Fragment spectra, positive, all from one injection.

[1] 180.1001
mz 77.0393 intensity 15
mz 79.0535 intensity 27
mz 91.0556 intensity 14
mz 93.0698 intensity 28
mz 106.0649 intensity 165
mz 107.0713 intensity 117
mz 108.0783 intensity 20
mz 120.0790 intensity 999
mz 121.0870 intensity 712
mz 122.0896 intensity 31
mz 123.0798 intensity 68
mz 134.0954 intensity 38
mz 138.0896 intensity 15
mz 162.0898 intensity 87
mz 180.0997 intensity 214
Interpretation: Likely formula C10H13NO2 ([M+H]+, ion C10H14NO2+). Class: Pyridines and derivatives. tR 4.4 min.
Fragment ions: 106.0649: C7H8N+ loss of C3H6O2; 120.0790: C8H10N+ loss of C2H4O2; 123.0798: C8H11O+ loss of C2H3NO; 162.0898: C10H12NO+ loss of H2O; 180.0997: precursor

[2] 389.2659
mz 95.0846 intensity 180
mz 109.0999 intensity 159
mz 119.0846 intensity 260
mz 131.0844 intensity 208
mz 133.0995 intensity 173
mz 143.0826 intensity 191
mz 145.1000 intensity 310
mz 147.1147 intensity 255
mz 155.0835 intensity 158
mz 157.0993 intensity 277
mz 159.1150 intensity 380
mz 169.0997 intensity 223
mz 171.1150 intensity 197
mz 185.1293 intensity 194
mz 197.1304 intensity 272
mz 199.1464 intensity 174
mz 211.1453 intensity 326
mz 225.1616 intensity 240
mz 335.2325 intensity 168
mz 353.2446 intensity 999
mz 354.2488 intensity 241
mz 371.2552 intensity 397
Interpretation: Putatively 3alpha,6beta,7beta,12alpha-Tetrahydroxy-5beta-cholan-24-oic Acid (C24H40O6, [M+H-2H2O]+): CC(CCC(=O)O)C1CCC2C3C(O)C(O)C4CC(O)CCC4(C)C3CC(O)C12C. (Lipids and lipid-like molecules / Steroids and steroid derivatives). tR 4.4 min.
Fragment ions: 95.0846: C7H11+; 119.0846: C9H11+; 131.0844: C10H11+; 133.0995: C10H13+; 145.1000: C11H13+; 147.1147: C11H15+; 155.0835: C12H11+; 157.0993: C12H13+; 159.1150: C12H15+; 169.0997: C13H13+; 171.1150: C13H15+; 197.1304: C15H17+; 199.1464: C15H19+; 211.1453: C16H19+; 225.1616: C17H21+; 335.2325: C24H31O+ loss of 3 H2O; 353.2446: C24H33O2+ loss of 2 H2O; 371.2552: C24H35O3+ loss of H2O

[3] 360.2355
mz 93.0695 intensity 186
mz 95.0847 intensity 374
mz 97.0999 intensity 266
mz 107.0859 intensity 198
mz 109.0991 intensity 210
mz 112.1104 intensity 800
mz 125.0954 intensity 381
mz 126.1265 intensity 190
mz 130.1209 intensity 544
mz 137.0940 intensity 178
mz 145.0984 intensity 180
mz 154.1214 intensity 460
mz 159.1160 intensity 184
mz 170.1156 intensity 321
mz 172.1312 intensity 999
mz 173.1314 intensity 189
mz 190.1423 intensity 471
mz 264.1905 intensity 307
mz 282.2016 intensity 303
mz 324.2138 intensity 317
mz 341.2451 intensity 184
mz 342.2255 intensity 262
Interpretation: Likely formula C18H33NO6 ([M+H]+, ion C18H34NO6+). tR 4.5 min.
Fragment ions: 93.0695: C7H9+; 95.0847: C7H11+; 97.0999: C7H13+; 107.0859: C8H11+; 109.0991: C8H13+; 112.1104: C7H14N+; 125.0954: C8H13O+; 126.1265: C8H16N+; 130.1209: C7H16NO+; 137.0940: C9H13O+; 154.1214: C9H16NO+; 159.1160: C12H15+; 170.1156: C9H16NO2+; 172.1312: C9H18NO2+; 173.1314: C13H17+; 190.1423: C9H20NO3+; 324.2138: C18H30NO4+ loss of 2 H2O; 342.2255: C18H32NO5+ loss of H2O

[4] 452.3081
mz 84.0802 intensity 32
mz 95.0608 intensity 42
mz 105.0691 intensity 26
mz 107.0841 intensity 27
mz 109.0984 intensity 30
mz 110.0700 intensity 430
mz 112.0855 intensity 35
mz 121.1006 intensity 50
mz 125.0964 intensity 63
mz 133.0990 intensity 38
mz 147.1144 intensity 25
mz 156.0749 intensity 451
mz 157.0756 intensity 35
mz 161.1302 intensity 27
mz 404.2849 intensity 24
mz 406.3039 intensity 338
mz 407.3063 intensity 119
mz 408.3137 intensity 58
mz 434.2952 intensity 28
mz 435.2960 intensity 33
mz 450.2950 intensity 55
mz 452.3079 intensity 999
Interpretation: Likely formula C24H41N3O5 ([M+H]+, ion C24H42N3O5+). Class: Carboxylic acids and derivatives. tR 4.6 min.
Fragment ions: 84.0802: C5H10N+; 95.0608: C5H7N2+; 105.0691: C8H9+; 107.0841: C8H11+; 110.0700: C5H8N3+; 112.0855: C5H10N3+; 121.1006: C9H13+; 125.0964: C8H13O+; 156.0749: C6H10N3O2+; 161.1302: C12H17+; 406.3039: C23H40N3O3+ loss of CH2O2; 434.2952: C24H40N3O4+ loss of H2O; 452.3079: precursor
Possible structures for C24H41N3O5 [M+H]+ (probability): O=C(O)CCCCCCCCCCCCCCCCC(=O)NC(Cc1cnc[nH]1)C(=O)O (in silico): 12%; O=C(CCCCCCCC1OC1CCCCCCCCO)NC(Cc1cnc[nH]1)C(=O)O (in silico): 4%; not listed: 84%

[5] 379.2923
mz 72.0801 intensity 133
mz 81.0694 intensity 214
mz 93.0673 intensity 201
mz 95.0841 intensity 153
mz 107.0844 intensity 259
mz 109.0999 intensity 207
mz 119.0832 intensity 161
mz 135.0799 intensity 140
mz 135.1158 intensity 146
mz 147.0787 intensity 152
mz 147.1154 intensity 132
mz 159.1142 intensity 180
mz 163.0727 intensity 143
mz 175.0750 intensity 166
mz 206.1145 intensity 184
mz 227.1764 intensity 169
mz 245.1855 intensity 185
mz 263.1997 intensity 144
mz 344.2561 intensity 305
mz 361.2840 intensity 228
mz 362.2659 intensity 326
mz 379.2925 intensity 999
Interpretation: Tentative composition C22H39N2O3+. tR 4.9 min.
Fragment ions: 72.0801: C4H10N+; 81.0694: C6H9+; 95.0841: C7H11+; 107.0844: C8H11+; 109.0999: C8H13+; 135.0799: C9H11O+; 135.1158: C10H15+; 147.0787: C10H11O+; 147.1154: C11H15+; 175.0750: C11H11O2+; 227.1764: C12H23N2O2+; 245.1855: C12H25N2O3+; 263.1997: C17H27O2+; 344.2561: C22H34NO2+ loss of H2O + NH3; 361.2840: C22H37N2O2+ loss of H2O; 362.2659: C22H36NO3+ loss of NH3; 379.2925: precursor

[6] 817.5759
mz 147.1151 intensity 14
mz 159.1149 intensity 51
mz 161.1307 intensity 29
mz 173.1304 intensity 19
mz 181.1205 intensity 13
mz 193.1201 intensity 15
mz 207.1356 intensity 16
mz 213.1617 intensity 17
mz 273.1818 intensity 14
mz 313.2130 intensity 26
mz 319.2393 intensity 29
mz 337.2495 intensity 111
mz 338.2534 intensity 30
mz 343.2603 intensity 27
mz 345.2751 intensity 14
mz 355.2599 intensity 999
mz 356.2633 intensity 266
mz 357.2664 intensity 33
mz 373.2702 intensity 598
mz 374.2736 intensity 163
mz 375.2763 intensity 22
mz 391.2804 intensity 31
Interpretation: Tentative composition C48H81O10+. tR 4.9 min.
Fragment ions: 159.1149: C12H15+; 337.2495: C24H33O+; 355.2599: C24H35O2+; 373.2702: C24H37O3+
Possible structures for C24H40O5 [2M+H]+ (probability): cholic acid, CC(CCC(=O)O)C1CCC2C3C(O)CC4CC(O)CCC4(C)C3CC(O)C12C: 30%; not listed: 70%

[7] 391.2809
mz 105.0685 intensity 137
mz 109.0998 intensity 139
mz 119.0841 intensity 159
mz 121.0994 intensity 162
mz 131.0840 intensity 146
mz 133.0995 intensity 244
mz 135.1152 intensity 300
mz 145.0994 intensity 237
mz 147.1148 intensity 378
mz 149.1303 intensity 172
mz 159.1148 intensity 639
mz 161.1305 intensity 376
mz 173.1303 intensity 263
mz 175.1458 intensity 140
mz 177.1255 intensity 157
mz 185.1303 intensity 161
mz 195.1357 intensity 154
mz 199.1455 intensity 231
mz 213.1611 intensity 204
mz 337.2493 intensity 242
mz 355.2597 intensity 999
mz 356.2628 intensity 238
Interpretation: Likely formula C24H38O4 ([M+H]+, ion C24H39O4+). Class: Steroids and steroid derivatives. tR 4.9 min.
Fragment ions: 105.0685: C8H9+; 109.0998: C8H13+; 119.0841: C9H11+; 121.0994: C9H13+; 131.0840: C10H11+; 133.0995: C10H13+; 135.1152: C10H15+; 145.0994: C11H13+; 147.1148: C11H15+; 149.1303: C11H17+; 159.1148: C12H15+; 161.1305: C12H17+; 173.1303: C13H17+; 175.1458: C13H19+; 177.1255: C12H17O+; 185.1303: C14H17+; 195.1357: C12H19O2+; 199.1455: C15H19+; 213.1611: C16H21+; 337.2493: C24H33O+ loss of 3 H2O; 355.2597: C24H35O2+ loss of 2 H2O
Possible structures (probability): CC(CCC(=O)O)C1CCC2C3CC(=O)C4CC(O)CCC4(C)C3CCC12C as [M+H]+: 16%; 3beta,7beta-Dihydroxychol-5-en-24-oic Acid, CC(CCC(=O)O)C1CCC2C3C(O)C=C4CC(O)CCC4(C)C3CCC12C as [M+H]+: 6%; Muricholic acid, CC(CCC(=O)O)C1CCC2C3C(O)C(O)C4CC(O)CCC4(C)C3CCC12C as [M+H-H2O]+: 4%; 12alpha-hydroxy-3-oxo-5beta-cholan-24-oate, CC(CCC(=O)O)C1CCC2C3CCC4CC(=O)CCC4(C)C3CC(O)C12C as [M+H]+: 4%; not listed: 70%

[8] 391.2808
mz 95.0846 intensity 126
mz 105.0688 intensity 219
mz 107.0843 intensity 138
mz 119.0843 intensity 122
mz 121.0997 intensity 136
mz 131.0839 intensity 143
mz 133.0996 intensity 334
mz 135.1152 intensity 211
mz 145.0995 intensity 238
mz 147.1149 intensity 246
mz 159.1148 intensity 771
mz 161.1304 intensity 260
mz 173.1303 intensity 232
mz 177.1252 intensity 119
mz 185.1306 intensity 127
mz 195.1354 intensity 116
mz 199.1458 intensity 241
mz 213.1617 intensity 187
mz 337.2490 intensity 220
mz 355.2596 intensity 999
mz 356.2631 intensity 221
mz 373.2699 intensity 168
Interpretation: Ion formula C24H39O4+; adduct and structure open. Class: Steroids and steroid derivatives. tR 5.1 min.
Fragment ions: 95.0846: C7H11+; 105.0688: C8H9+; 107.0843: C8H11+; 119.0843: C9H11+; 121.0997: C9H13+; 131.0839: C10H11+; 133.0996: C10H13+; 135.1152: C10H15+; 145.0995: C11H13+; 147.1149: C11H15+; 159.1148: C12H15+; 161.1304: C12H17+; 173.1303: C13H17+; 177.1252: C12H17O+; 185.1306: C14H17+; 195.1354: C12H19O2+; 199.1458: C15H19+; 213.1617: C16H21+; 337.2490: C24H33O+ loss of 3 H2O; 355.2596: C24H35O2+ loss of 2 H2O; 373.2699: C24H37O3+ loss of H2O

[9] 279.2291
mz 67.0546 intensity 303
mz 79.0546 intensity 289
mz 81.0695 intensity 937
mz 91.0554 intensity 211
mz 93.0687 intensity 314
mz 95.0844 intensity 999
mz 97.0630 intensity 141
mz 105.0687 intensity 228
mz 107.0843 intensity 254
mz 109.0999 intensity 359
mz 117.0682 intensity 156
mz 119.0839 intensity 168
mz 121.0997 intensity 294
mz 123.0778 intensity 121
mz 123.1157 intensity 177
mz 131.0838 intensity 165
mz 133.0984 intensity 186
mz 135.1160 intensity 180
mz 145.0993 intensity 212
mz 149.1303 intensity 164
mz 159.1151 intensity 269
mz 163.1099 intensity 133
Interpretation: C18H30O2, [M+H]+: FA 18:3 or an isomer (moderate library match). The chain is known only by its carbons and double bonds. Class: fatty acid. tR 5.1 min.
Fragment ions: 67.0546: C5H7+; 79.0546: C6H7+; 81.0695: C6H9+; 91.0554: C7H7+; 93.0687: C7H9+; 95.0844: C7H11+; 97.0630: C6H9O+; 105.0687: C8H9+; 107.0843: C8H11+; 109.0999: C8H13+; 117.0682: C9H9+; 119.0839: C9H11+; 121.0997: C9H13+; 123.1157: C9H15+; 131.0838: C10H11+; 135.1160: C10H15+; 145.0993: C11H13+; 149.1303: C11H17+; 163.1099: C11H15O+

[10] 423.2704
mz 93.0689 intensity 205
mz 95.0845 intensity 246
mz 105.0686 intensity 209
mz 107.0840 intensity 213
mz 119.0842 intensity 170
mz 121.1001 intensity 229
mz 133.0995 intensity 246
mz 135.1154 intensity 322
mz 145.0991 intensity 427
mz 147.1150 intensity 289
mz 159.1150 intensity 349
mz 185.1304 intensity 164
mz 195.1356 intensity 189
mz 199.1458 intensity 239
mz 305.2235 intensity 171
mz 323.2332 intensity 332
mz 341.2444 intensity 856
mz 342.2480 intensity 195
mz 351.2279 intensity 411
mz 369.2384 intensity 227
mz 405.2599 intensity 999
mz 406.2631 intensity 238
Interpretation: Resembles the [M+H]+ spectrum of 12-Ketolithocholic acid (CC(CCC(=O)O)C1CCC2C3CCC4CC(O)CCC4(C)C3CC(=O)C12C, m/z 391.2843); the precursor differs by +O2. (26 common, 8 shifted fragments) Likely C24H38O6, observed as [M+H]+. Treat the relationship as a lead only. tR 5.2 min.
Fragment ions: 93.0689: C7H9+; 95.0845: C7H11+; 105.0686: C8H9+; 107.0840: C8H11+; 119.0842: C9H11+; 121.1001: C9H13+; 133.0995: C10H13+; 135.1154: C10H15+; 145.0991: C11H13+; 147.1150: C11H15+; 159.1150: C12H15+; 185.1304: C14H17+; 195.1356: C12H19O2+; 199.1458: C15H19+; 341.2444: C23H33O2+ loss of CH6O4; 351.2279: C24H31O2+ loss of H8O4; 369.2384: C24H33O3+ loss of 3 H2O; 405.2599: C24H37O5+ loss of H2O

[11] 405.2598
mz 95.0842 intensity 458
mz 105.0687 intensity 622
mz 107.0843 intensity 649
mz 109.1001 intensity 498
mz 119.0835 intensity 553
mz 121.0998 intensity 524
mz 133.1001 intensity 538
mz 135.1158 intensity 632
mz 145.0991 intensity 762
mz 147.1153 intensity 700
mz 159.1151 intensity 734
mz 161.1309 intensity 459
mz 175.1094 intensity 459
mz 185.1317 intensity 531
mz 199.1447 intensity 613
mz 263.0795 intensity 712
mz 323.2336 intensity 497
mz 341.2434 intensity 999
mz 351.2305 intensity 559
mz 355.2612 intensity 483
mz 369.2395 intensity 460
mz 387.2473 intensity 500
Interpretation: Ion formula C24H37O5+; adduct and structure open. Class: Steroids and steroid derivatives. tR 5.2 min.
Fragment ions: 95.0842: C7H11+; 105.0687: C8H9+; 107.0843: C8H11+; 109.1001: C8H13+; 119.0835: C9H11+; 121.0998: C9H13+; 133.1001: C10H13+; 135.1158: C10H15+; 145.0991: C11H13+; 147.1153: C11H15+; 159.1151: C12H15+; 161.1309: C12H17+; 175.1094: C12H15O+; 185.1317: C14H17+; 323.2336: C23H31O+ loss of CH6O4; 341.2434: C23H33O2+ loss of CH2O2 + H2O; 351.2305: C24H31O2+ loss of 3 H2O; 369.2395: C24H33O3+ loss of 2 H2O

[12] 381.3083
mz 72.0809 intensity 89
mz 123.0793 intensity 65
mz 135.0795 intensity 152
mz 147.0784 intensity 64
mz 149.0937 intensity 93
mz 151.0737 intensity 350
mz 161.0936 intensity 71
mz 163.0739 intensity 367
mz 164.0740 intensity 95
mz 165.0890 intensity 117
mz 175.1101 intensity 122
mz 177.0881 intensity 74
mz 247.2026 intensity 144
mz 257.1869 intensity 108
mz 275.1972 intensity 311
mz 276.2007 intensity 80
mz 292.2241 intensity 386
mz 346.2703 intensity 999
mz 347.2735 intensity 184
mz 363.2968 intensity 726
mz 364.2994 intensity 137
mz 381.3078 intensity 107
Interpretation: Tentative composition C22H41N2O3+. tR 5.2 min.
Fragment ions: 72.0809: C4H10N+; 123.0793: C8H11O+; 135.0795: C9H11O+; 147.0784: C10H11O+; 151.0737: C9H11O2+; 163.0739: C10H11O2+; 165.0890: C10H13O2+; 175.1101: C12H15O+; 257.1869: C13H25N2O3+; 292.2241: C18H30NO2+ loss of C4H11NO; 346.2703: C22H36NO2+ loss of H2O + NH3; 363.2968: C22H39N2O2+ loss of H2O; 381.3078: precursor

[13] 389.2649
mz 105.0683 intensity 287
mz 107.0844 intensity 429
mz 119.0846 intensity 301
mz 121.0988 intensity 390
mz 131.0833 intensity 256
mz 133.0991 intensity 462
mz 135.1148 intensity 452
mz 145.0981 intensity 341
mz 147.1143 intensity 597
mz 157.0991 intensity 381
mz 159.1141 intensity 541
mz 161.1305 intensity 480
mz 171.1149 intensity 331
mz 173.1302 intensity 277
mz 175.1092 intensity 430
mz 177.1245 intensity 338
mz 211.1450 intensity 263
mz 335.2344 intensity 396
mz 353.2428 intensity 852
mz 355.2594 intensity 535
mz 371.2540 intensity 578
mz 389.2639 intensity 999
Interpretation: Ion formula C24H37O4+; adduct and structure open. Class: Steroids and steroid derivatives. tR 5.3 min.
Fragment ions: 105.0683: C8H9+; 107.0844: C8H11+; 119.0846: C9H11+; 133.0991: C10H13+; 135.1148: C10H15+; 157.0991: C12H13+; 161.1305: C12H17+; 171.1149: C13H15+; 173.1302: C13H17+; 335.2344: C24H31O+ loss of 3 H2O; 353.2428: C24H33O2+ loss of 2 H2O; 371.2540: C24H35O3+ loss of H2O; 389.2639: precursor

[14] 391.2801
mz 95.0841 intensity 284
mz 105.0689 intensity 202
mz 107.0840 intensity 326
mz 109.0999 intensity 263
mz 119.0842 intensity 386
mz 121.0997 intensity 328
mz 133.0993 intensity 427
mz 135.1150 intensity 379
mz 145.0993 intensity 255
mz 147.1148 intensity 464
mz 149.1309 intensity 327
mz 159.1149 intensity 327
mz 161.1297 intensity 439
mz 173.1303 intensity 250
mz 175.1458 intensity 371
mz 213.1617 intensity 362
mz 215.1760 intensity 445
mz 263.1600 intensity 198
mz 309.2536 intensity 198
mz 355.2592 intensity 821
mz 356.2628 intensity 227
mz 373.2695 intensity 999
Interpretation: Level 3: related to the [M+H-H2O]+ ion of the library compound, COC(=O)C(O)CC(C)C1CCC2C3CCC4CC(O)CCC4(C)C3CC(O)C12C, with -CH2 (-14.0157 Da). 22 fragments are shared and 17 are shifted. That gives C24H39O4+. The scaffold is a hypothesis. tR 5.3 min.
Fragment ions: 95.0841: C7H11+; 105.0689: C8H9+; 107.0840: C8H11+; 109.0999: C8H13+; 119.0842: C9H11+; 121.0997: C9H13+; 133.0993: C10H13+; 135.1150: C10H15+; 145.0993: C11H13+; 147.1148: C11H15+; 149.1309: C11H17+; 159.1149: C12H15+; 173.1303: C13H17+; 175.1458: C13H19+; 213.1617: C16H21+; 309.2536: C23H33+ loss of CH6O4; 355.2592: C24H35O2+ loss of 2 H2O; 373.2695: C24H37O3+ loss of H2O

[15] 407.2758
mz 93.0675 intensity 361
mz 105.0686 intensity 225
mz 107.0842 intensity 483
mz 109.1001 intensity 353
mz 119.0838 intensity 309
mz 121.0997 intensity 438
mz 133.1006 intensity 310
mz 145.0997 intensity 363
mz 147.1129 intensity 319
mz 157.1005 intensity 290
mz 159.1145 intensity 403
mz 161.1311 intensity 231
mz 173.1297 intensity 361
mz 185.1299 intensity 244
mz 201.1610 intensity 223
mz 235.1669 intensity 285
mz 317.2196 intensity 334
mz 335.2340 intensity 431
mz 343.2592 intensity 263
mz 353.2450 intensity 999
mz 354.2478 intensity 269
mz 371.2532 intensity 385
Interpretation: Tentative composition C24H39O5+. Class: Steroids and steroid derivatives. tR 5.3 min.
Fragment ions: 105.0686: C8H9+; 107.0842: C8H11+; 109.1001: C8H13+; 119.0838: C9H11+; 121.0997: C9H13+; 133.1006: C10H13+; 145.0997: C11H13+; 157.1005: C12H13+; 161.1311: C12H17+; 185.1299: C14H17+; 201.1610: C15H21+; 235.1669: C15H23O2+; 335.2340: C24H31O+ loss of H8O4; 343.2592: C23H35O2+ loss of CH2O2 + H2O; 353.2450: C24H33O2+ loss of 3 H2O; 371.2532: C24H35O3+ loss of 2 H2O

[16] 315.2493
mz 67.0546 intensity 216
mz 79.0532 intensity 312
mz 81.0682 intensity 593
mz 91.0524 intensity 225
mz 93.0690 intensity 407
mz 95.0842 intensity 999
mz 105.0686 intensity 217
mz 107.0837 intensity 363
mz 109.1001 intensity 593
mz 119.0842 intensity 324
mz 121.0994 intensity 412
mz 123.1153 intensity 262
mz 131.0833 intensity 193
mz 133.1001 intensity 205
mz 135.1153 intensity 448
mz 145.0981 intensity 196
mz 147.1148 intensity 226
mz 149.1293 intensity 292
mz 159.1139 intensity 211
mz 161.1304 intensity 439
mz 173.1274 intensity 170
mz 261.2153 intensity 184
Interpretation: Ion formula C18H35O4+; adduct and structure open. This ion alone may not settle the call. tR 5.7 min.
Fragment ions: 67.0546: C5H7+; 79.0532: C6H7+; 81.0682: C6H9+; 91.0524: C7H7+; 93.0690: C7H9+; 95.0842: C7H11+; 105.0686: C8H9+; 107.0837: C8H11+; 109.1001: C8H13+; 119.0842: C9H11+; 121.0994: C9H13+; 123.1153: C9H15+; 133.1001: C10H13+; 135.1153: C10H15+; 147.1148: C11H15+; 161.1304: C12H17+

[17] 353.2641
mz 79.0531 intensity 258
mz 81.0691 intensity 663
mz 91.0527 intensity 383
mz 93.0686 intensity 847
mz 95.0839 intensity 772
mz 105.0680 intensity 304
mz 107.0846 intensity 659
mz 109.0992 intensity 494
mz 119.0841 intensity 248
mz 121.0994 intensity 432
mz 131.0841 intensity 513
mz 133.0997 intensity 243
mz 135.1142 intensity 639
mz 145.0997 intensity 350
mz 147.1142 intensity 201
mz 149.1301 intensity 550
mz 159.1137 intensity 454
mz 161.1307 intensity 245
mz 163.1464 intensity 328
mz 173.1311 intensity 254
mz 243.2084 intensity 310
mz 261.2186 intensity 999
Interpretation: Lipid MG 18:3 (C21H36O4, [M+H]+); chains and positions are not fixed. tR 6.2 min.
Fragment ions: 79.0531: C6H7+; 81.0691: C6H9+; 91.0527: C7H7+; 93.0686: C7H9+; 95.0839: C7H11+; 105.0680: C8H9+; 107.0846: C8H11+; 109.0992: C8H13+; 119.0841: C9H11+; 121.0994: C9H13+; 131.0841: C10H11+; 133.0997: C10H13+; 145.0997: C11H13+; 161.1307: C12H17+; 163.1464: C12H19+; 173.1311: C13H17+; 243.2084: C18H27+; 261.2186: C18H29O+ loss of C3H8O3

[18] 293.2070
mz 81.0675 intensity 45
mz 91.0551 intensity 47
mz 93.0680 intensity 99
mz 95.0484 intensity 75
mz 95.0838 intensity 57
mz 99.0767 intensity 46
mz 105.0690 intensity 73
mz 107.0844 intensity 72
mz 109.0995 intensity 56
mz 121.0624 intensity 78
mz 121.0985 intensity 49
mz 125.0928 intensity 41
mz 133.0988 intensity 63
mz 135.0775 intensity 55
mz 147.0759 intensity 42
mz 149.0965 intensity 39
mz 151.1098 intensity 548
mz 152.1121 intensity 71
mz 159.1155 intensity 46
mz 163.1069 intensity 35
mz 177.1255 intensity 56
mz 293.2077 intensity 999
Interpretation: Ion formula C18H29O3+; adduct and structure open. tR 6.3 min.
Fragment ions: 91.0551: C7H7+; 93.0680: C7H9+; 95.0484: C6H7O+; 95.0838: C7H11+; 105.0690: C8H9+; 107.0844: C8H11+; 109.0995: C8H13+; 149.0965: C10H13O+; 151.1098: C10H15O+; 159.1155: C12H15+; 177.1255: C12H17O+; 293.2077: precursor

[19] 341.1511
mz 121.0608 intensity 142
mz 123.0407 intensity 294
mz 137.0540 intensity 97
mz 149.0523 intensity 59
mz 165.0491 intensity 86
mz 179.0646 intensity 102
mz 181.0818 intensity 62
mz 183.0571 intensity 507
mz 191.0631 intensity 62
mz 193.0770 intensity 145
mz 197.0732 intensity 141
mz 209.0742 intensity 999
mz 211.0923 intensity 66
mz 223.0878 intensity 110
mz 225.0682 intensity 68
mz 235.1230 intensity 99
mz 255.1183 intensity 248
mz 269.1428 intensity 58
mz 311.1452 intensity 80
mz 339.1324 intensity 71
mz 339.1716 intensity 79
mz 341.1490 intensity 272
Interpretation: Not annotated. tR 11.1 min.

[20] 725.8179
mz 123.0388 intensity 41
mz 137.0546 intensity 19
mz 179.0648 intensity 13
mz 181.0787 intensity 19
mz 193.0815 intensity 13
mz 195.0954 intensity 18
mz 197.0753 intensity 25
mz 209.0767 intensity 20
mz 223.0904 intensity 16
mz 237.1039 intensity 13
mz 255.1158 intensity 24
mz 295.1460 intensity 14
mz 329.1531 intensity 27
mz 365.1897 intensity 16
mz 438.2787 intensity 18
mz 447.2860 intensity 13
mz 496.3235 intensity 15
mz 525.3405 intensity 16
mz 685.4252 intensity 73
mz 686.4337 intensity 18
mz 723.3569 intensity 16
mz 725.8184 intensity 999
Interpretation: Unknown. tR 11.2 min.

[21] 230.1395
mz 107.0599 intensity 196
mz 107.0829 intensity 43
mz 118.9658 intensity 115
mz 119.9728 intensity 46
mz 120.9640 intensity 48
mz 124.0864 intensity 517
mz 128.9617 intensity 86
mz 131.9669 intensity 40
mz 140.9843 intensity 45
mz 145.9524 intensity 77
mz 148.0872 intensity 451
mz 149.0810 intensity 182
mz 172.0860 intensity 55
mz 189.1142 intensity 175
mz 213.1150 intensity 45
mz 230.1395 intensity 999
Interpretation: Ion formula C12H16N5+; adduct and structure open. Class: Diazines. tR 12.3 min.
Fragment ions: 107.0599: C6H7N2+; 124.0864: C6H10N3+; 148.0872: C8H10N3+ loss of C4H6N2; 149.0810: C7H9N4+ loss of C5H7N; 172.0860: C10H10N3+ loss of C2H6N2; 189.1142: C10H13N4+ loss of C2H3N; 230.1395: precursor

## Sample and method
Sample origin: Mus musculus
Acquired on: maXis
Preparation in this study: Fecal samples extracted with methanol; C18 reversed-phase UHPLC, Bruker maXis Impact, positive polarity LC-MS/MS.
Extract: methanol
Method: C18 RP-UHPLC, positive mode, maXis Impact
Material: feces
Study: SEED Mouse Fecal
Tags: mouse, fecal, SEED
